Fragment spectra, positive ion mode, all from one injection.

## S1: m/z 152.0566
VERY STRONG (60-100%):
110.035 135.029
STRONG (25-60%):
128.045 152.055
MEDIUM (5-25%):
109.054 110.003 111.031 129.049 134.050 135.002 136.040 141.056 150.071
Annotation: Level 2: guanine | C5H5N5O | [M+H]+ | Nc1nc(=O)c2[nH]cnc2[nH]1. Class: Organoheterocyclic compounds / Imidazopyrimidines. Eluted at 0.4 min.
Peak formulas, by exact mass: 110.035 = C4H4N3O+ (CH2N2 lost); 135.029 = C5H3N4O+ (NH3 lost); 152.055 = precursor

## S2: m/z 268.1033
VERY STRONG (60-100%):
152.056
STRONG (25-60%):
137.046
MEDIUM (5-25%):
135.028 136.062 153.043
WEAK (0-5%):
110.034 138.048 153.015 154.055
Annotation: Likely formula C10H13N5O4 ([M+H]+, ion C10H14N5O4+). Estimated probability 0.98. Eluted at 0.5 min.
Peak formulas, by exact mass: 135.028 = C5H3N4O+ (C5H11NO3 lost); 136.062 = C5H6N5+ (C5H8O4 lost); 137.046 = C5H5N4O+ (C5H9NO3 lost); 152.056 = C5H6N5O+ (C5H8O3 lost)

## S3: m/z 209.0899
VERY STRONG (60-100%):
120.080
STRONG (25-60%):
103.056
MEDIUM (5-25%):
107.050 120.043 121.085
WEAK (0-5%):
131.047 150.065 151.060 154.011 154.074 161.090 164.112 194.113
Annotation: Likely formula C10H12N2O3 ([M+H]+, ion C10H13N2O3+). Likely class: Carboxylic acids and derivatives. Estimated probability 0.95. Eluted at 2.6 min.
Structure candidates for C10H12N2O3 [M+H]+, most likely first: N-carbamoylphenylalanine, NC(=O)NC(Cc1ccccc1)C(=O)O (46%); something else (54%)
Peak formulas, by exact mass: 103.056 = C8H7+ (C2H6N2O3 lost); 107.050 = C7H7O+ (C3H6N2O2 lost); 120.043 = C7H6NO+ (C3H7NO2 lost); 120.080 = C8H10N+ (C2H3NO3 lost)

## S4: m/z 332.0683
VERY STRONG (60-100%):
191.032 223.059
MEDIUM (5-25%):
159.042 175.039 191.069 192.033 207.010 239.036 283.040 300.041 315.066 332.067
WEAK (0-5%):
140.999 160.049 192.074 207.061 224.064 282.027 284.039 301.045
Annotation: Likely formula C15H13N3O4S ([M+H]+, ion C15H14N3O4S+). Likely class: Benzimidazoles. Estimated probability 0.98. Eluted at 3.0 min.
Structure candidates for C15H13N3O4S [M+H]+, most likely first: COC(=O)Nc1nc2ccc(S(=O)c3ccc(O)cc3)cc2[nH]1 (15%); something else (85%)
Peak formulas, by exact mass: 175.039 = C10H7O3+ (C5H7N3OS lost); 191.069 = C11H11O3+ (C4H3N3OS lost); 207.010 = C10H7O3S+ (C5H7N3O lost); 300.041 = C14H10N3O3S+ (CH4O lost); 332.067 = precursor

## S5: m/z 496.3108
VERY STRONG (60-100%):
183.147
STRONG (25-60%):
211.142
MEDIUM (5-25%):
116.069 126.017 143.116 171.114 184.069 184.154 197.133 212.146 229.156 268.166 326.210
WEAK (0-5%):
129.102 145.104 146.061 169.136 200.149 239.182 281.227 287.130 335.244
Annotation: Likely formula C24H41N5O6 ([M+H]+, ion C24H42N5O6+). Likely class: Polypeptides. Estimated probability 0.93. Eluted at 3.6 min.
Peak formulas, by exact mass: 129.102 = C6H13N2O+; 146.061 = C9H8NO+; 171.114 = C8H15N2O2+; 184.154 = C8H18N5+; 197.133 = C15H17+; 200.149 = C8H18N5O+; 211.142 = C11H19N2O2+; 281.227 = C21H29+

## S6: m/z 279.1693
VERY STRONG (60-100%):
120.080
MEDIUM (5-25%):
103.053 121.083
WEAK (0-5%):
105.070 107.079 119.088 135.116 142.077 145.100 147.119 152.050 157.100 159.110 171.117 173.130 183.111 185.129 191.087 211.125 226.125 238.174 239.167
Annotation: Likely formula C15H22N2O3 ([M+H]+, ion C15H23N2O3+). Estimated probability 0.95. Eluted at 3.6 min.
Peak formulas, by exact mass: 103.053 = C8H7+ (C7H16N2O3 lost); 120.080 = C8H10N+ (C7H13NO3 lost); 173.130 = C13H17+ (C2H6N2O3 lost); 185.129 = C9H17N2O2+ (C6H6O lost)

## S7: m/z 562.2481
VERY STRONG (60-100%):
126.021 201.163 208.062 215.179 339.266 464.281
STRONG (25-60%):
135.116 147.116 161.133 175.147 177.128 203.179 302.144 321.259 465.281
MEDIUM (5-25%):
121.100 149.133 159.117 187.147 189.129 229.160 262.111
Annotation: Composition C26H44NO8S2+; not identified further. Likely class: Steroids and steroid derivatives. Estimated probability 1.00. Eluted at 3.8 min.
Peak formulas, by exact mass: 121.100 = C9H13+; 126.021 = C2H8NO3S+; 135.116 = C10H15+; 147.116 = C11H15+; 149.133 = C11H17+; 159.117 = C12H15+; 161.133 = C12H17+; 175.147 = C13H19+; 187.147 = C14H19+; 201.163 = C15H21+; 203.179 = C15H23+; 215.179 = C16H23+; 262.111 = C11H20NO4S+; 302.144 = C14H24NO4S+; 339.266 = C24H35O+; 464.281 = C26H42NO4S+ (H2O4S lost); 465.281 = C26H41O7+ (H3NOS2 lost)

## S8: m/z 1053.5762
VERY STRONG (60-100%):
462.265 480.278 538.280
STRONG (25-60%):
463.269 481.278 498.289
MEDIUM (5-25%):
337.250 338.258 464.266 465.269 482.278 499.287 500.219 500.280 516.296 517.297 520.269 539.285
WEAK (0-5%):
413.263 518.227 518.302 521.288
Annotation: Composition C52H90N2NaO14S2+; not identified further. Likely class: Steroids and steroid derivatives. Estimated probability 1.00. Eluted at 4.2 min.

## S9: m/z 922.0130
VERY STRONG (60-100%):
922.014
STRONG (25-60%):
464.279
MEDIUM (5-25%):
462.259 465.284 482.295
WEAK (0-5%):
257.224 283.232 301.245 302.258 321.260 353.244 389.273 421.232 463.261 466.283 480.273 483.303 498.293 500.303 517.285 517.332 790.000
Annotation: No annotation. Eluted at 4.6 min.

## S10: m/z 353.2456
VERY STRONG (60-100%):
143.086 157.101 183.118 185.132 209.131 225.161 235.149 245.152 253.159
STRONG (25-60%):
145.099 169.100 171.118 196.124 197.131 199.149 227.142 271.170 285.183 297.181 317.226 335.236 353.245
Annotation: Composition C24H33O2+; not identified further. Likely class: Steroids and steroid derivatives. Estimated probability 1.00. Eluted at 4.7 min.
Peak formulas, by exact mass: 143.086 = C11H11+; 157.101 = C12H13+ (C12H20O2 lost); 169.100 = C13H13+ (C11H20O2 lost); 171.118 = C13H15+ (C11H18O2 lost); 183.118 = C14H15+ (C10H18O2 lost); 185.132 = C14H17+ (C10H16O2 lost); 197.131 = C15H17+ (C9H16O2 lost); 199.149 = C15H19+ (C9H14O2 lost); 209.131 = C16H17+ (C8H16O2 lost); 225.161 = C17H21+ (C7H12O2 lost); 227.142 = C16H19O+ (C8H14O lost); 235.149 = C18H19+ (C6H14O2 lost); 245.152 = C16H21O2+ (C8H12 lost); 253.159 = C18H21O+ (C6H12O lost); 271.170 = C18H23O2+ (C6H10 lost); 285.183 = C19H25O2+ (C5H8 lost); 297.181 = C20H25O2+ (C4H8 lost); 317.226 = C24H29+ (2 H2O lost); 335.236 = C24H31O+ (H2O lost); 353.245 = precursor

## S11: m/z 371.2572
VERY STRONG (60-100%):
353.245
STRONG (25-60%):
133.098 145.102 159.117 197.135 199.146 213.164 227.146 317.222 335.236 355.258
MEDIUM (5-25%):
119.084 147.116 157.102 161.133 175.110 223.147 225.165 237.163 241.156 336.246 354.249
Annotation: Composition C24H35O3+; not identified further. Likely class: Steroids and steroid derivatives. Estimated probability 0.99. Eluted at 4.7 min.
Structure candidates for C24H38O5 [M+H-2H2O]+, most likely first: CC(CCC(=O)O)C1CCC2C3C(=O)C(O)C4CC(O)CCC4(C)C3CCC12C (6%); 7-Ketodeoxycholic acid, CC(CCC(=O)O)C1CCC2C3C(=O)CC4CC(O)CCC4(C)C3CC(O)C12C (5%); something else (89%)
Peak formulas, by exact mass: 119.084 = C9H11+; 145.102 = C11H13+; 147.116 = C11H15+; 157.102 = C12H13+; 159.117 = C12H15+; 161.133 = C12H17+; 175.110 = C12H15O+ (C12H20O2 lost); 199.146 = C15H19+ (C9H16O3 lost); 213.164 = C16H21+ (C8H14O3 lost); 223.147 = C17H19+ (C7H16O3 lost); 225.165 = C17H21+ (C7H14O3 lost); 237.163 = C18H21+ (C6H14O3 lost); 241.156 = C17H21O+ (C7H14O2 lost); 317.222 = C24H29+ (3 H2O lost); 335.236 = C24H31O+ (2 H2O lost); 353.245 = C24H33O2+ (H2O lost)

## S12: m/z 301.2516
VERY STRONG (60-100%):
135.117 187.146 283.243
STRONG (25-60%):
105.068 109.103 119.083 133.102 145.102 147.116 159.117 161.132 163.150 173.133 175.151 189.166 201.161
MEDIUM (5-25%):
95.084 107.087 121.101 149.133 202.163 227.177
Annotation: Composition C21H33O+; not identified further. Likely class: Steroids and steroid derivatives. Estimated probability 1.00. Eluted at 4.9 min.
Peak formulas, by exact mass: 95.084 = C7H11+; 105.068 = C8H9+ (C13H24O lost); 107.087 = C8H11+ (C13H22O lost); 109.103 = C8H13+ (C13H20O lost); 119.083 = C9H11+ (C12H22O lost); 121.101 = C9H13+ (C12H20O lost); 133.102 = C10H13+ (C11H20O lost); 135.117 = C10H15+ (C11H18O lost); 145.102 = C11H13+ (C10H20O lost); 147.116 = C11H15+ (C10H18O lost); 149.133 = C11H17+ (C10H16O lost); 159.117 = C12H15+ (C9H18O lost); 161.132 = C12H17+ (C9H16O lost); 173.133 = C13H17+ (C8H16O lost); 187.146 = C14H19+ (C7H14O lost); 227.177 = C17H23+ (C4H10O lost); 283.243 = C21H31+ (H2O lost)

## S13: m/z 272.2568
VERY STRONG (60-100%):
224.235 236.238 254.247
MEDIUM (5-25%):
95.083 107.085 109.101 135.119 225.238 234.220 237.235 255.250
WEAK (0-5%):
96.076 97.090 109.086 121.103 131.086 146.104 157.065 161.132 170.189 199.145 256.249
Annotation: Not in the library, but it fragments like SPB 18:1;O2 offset by -28.0313 = -C2H4. Likely C16H33NO2, observed as [M+H]+. Reads as C2H4 fewer (chain two carbons shorter). The scaffold is a hypothesis. Eluted at 5.0 min.
Peak formulas, by exact mass: 95.083 = C7H11+ (C9H23NO2 lost); 107.085 = C8H11+ (C8H23NO2 lost); 109.101 = C8H13+ (C8H21NO2 lost); 170.189 = C11H24N+ (C5H10O2 lost); 224.235 = C15H30N+ (CH4O2 lost); 236.238 = C16H30N+ (2 H2O lost); 254.247 = C16H32NO+ (H2O lost)

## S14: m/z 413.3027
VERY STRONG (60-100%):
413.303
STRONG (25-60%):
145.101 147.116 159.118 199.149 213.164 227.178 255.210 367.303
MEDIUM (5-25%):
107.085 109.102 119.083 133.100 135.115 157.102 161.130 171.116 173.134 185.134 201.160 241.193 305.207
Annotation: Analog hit: a known compound | CC(C=CC(=O)O)C1CCC2C3CCC4CC(O)CCC4(C)C3CC(O)C12C | [M+H-2H2O]+ | delta +58.0419 | +C3H6O. Ion formula C27H41O3+. The formula is firmer than the structure. Eluted at 5.2 min.
Peak formulas, by exact mass: 107.085 = C8H11+; 109.102 = C8H13+; 119.083 = C9H11+; 133.100 = C10H13+; 135.115 = C10H15+; 145.101 = C11H13+; 147.116 = C11H15+; 157.102 = C12H13+; 159.118 = C12H15+; 161.130 = C12H17+; 171.116 = C13H15+; 173.134 = C13H17+; 185.134 = C14H17+; 199.149 = C15H19+; 213.164 = C16H21+; 227.178 = C17H23+ (C10H18O3 lost); 241.193 = C18H25+ (C9H16O3 lost); 255.210 = C19H27+ (C8H14O3 lost); 413.303 = precursor

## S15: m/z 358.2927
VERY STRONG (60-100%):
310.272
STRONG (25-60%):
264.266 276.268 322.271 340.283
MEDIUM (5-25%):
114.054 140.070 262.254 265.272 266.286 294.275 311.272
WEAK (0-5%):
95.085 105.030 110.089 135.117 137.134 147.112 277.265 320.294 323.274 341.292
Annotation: Composition C20H40NO4+; not identified further. Estimated probability 0.97. Eluted at 5.7 min.
Peak formulas, by exact mass: 95.085 = C7H11+; 114.054 = C5H8NO2+; 135.117 = C10H15+; 140.070 = C7H10NO2+; 262.254 = C18H32N+ (C2H8O4 lost); 264.266 = C18H34N+ (C2H6O4 lost); 266.286 = C18H36N+ (C2H4O4 lost); 276.268 = C19H34N+ (CH6O4 lost); 294.275 = C19H36NO+ (CH2O2 + H2O lost); 310.272 = C19H36NO2+ (CH4O2 lost); 322.271 = C20H36NO2+ (2 H2O lost); 340.283 = C20H38NO3+ (H2O lost)

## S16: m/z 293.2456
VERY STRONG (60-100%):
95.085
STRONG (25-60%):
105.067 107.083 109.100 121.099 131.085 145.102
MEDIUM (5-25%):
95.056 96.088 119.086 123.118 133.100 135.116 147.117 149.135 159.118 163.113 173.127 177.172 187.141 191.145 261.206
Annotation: Composition C19H33O2+; not identified further. Estimated probability 1.00. Eluted at 6.8 min.
Peak formulas, by exact mass: 95.085 = C7H11+ (C12H22O2 lost); 107.083 = C8H11+ (C11H22O2 lost); 109.100 = C8H13+ (C11H20O2 lost); 119.086 = C9H11+ (C10H22O2 lost); 121.099 = C9H13+ (C10H20O2 lost); 123.118 = C9H15+ (C10H18O2 lost); 131.085 = C10H11+ (C9H22O2 lost); 133.100 = C10H13+ (C9H20O2 lost); 135.116 = C10H15+ (C9H18O2 lost); 145.102 = C11H13+ (C8H20O2 lost); 147.117 = C11H15+ (C8H18O2 lost); 159.118 = C12H15+ (C7H18O2 lost); 163.113 = C11H15O+ (C8H18O lost)

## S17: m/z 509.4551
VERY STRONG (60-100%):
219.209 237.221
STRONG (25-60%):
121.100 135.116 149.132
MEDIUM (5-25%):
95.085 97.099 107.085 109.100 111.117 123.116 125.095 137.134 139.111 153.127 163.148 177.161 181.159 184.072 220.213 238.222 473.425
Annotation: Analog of *OC(CC=CCCCCCCCC(=O)O)CCCCCC with * = one 16:1 acyl chain; mass difference -26.0157, -C2H2. That gives C32H60O4 ([M+H]+). Treat the relationship as a lead only. Eluted at 7.1 min.
Peak formulas, by exact mass: 121.100 = C9H13+; 123.116 = C9H15+; 125.095 = C8H13O+; 135.116 = C10H15+; 137.134 = C10H17+; 139.111 = C9H15O+; 149.132 = C11H17+; 153.127 = C10H17O+; 163.148 = C12H19+; 181.159 = C12H21O+; 219.209 = C16H27+; 237.221 = C16H29O+

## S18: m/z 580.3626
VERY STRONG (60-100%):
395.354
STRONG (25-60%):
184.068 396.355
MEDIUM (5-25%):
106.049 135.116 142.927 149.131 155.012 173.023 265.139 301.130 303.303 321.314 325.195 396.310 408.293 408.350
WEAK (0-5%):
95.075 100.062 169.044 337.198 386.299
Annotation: Composition C28H55NO9P+; not identified further. Estimated probability 0.99. Eluted at 7.4 min.
Peak formulas, by exact mass: 106.049 = C3H8NO3+; 135.116 = C10H15+; 149.131 = C11H17+; 303.303 = C22H39+; 321.314 = C22H41O+; 395.354 = C25H47O3+ (C3H8NO6P lost); 396.310 = C23H42NO4+ (C5H13O5P lost)

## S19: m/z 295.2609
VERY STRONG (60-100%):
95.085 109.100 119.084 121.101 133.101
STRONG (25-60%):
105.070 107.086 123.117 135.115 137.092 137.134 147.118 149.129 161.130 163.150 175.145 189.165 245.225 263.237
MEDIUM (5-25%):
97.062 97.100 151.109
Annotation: Composition C19H35O2+; not identified further. Estimated probability 1.00. Eluted at 8.1 min.
Peak formulas, by exact mass: 95.085 = C7H11+; 97.100 = C7H13+ (C12H22O2 lost); 105.070 = C8H9+ (C11H26O2 lost); 107.086 = C8H11+ (C11H24O2 lost); 109.100 = C8H13+ (C11H22O2 lost); 119.084 = C9H11+ (C10H24O2 lost); 121.101 = C9H13+ (C10H22O2 lost); 123.117 = C9H15+ (C10H20O2 lost); 133.101 = C10H13+ (C9H22O2 lost); 135.115 = C10H15+ (C9H20O2 lost); 137.134 = C10H17+ (C9H18O2 lost); 147.118 = C11H15+ (C8H20O2 lost); 151.109 = C10H15O+ (C9H20O lost); 245.225 = C18H29+ (CH6O2 lost); 263.237 = C18H31O+ (CH4O lost)

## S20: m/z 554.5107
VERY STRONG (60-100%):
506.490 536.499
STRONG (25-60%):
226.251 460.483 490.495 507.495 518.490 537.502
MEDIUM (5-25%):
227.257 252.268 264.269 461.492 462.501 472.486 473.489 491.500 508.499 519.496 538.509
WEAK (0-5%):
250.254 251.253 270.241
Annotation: Likely formula C34H67NO4 ([M+H]+, ion C34H68NO4+). Likely class: Sphingolipids. Estimated probability 0.99. Eluted at 8.1 min.
Peak formulas, by exact mass: 226.251 = C15H32N+; 250.254 = C17H32N+; 252.268 = C17H34N+; 264.269 = C18H34N+; 270.241 = C16H32NO2+; 460.483 = C32H62N+ (C2H6O4 lost); 462.501 = C32H64N+ (C2H4O4 lost); 472.486 = C33H62N+ (CH6O4 lost); 490.495 = C33H64NO+ (CH2O2 + H2O lost); 506.490 = C33H64NO2+ (CH4O2 lost); 518.490 = C34H64NO2+ (2 H2O lost); 536.499 = C34H66NO3+ (H2O lost)

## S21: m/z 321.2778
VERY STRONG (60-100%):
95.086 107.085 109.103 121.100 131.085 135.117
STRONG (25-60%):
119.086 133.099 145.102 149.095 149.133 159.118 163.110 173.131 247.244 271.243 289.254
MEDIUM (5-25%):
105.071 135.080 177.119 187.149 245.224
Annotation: Ion formula probably C21H37O2+. Estimated probability 0.84. Eluted at 8.3 min.
Structure candidates for C21H36O2 [M+H]+, most likely first: pregnanediol, CC(O)C1CCC2C3CCC4CC(O)CCC4(C)C3CCC12C (11%); COC1(C)CCC2C(C3C1CCC3(C)O)C2(C)CCC=C(C)C (4%); something else (85%)
Peak formulas, by exact mass: 95.086 = C7H11+; 105.071 = C8H9+; 107.085 = C8H11+; 109.103 = C8H13+; 119.086 = C9H11+; 121.100 = C9H13+; 131.085 = C10H11+ (C11H26O2 lost); 135.080 = C9H11O+ (C12H26O lost); 135.117 = C10H15+ (C11H22O2 lost); 145.102 = C11H13+ (C10H24O2 lost); 149.095 = C10H13O+ (C11H24O lost); 149.133 = C11H17+ (C10H20O2 lost); 159.118 = C12H15+ (C9H22O2 lost); 163.110 = C11H15O+ (C10H22O lost); 173.131 = C13H17+ (C8H20O2 lost); 245.224 = C18H29+ (C3H8O2 lost); 247.244 = C18H31+ (C3H6O2 lost); 271.243 = C20H31+ (CH6O2 lost); 289.254 = C20H33O+ (CH4O lost)

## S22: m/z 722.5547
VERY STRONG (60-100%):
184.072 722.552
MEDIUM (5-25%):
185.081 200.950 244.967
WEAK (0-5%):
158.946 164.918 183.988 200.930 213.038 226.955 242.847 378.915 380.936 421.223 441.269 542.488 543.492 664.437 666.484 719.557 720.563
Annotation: No annotation. Eluted at 8.7 min.

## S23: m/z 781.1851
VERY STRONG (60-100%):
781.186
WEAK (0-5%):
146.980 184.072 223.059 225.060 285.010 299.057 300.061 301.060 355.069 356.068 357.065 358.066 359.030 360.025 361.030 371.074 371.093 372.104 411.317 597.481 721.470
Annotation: No annotation. Eluted at 9.0 min.

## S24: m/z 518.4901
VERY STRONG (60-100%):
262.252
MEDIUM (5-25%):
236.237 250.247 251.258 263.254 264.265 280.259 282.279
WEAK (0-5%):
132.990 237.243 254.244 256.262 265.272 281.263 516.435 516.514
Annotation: Likely formula C34H65NO3 ([M+H-H2O]+, ion C34H64NO2+). Likely class: Sphingolipids. Estimated probability 0.94. Eluted at 9.0 min.
Peak formulas, by exact mass: 236.237 = C16H30N+; 262.252 = C18H32N+; 264.265 = C18H34N+; 282.279 = C18H36NO+

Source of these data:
Source given for the study: animalia
Instrument: maXis
Preparation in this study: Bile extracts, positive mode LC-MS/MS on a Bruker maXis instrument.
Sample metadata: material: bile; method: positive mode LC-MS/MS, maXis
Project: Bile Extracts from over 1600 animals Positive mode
Tags: Bile Acids, Animals, Bile Salts
Accession: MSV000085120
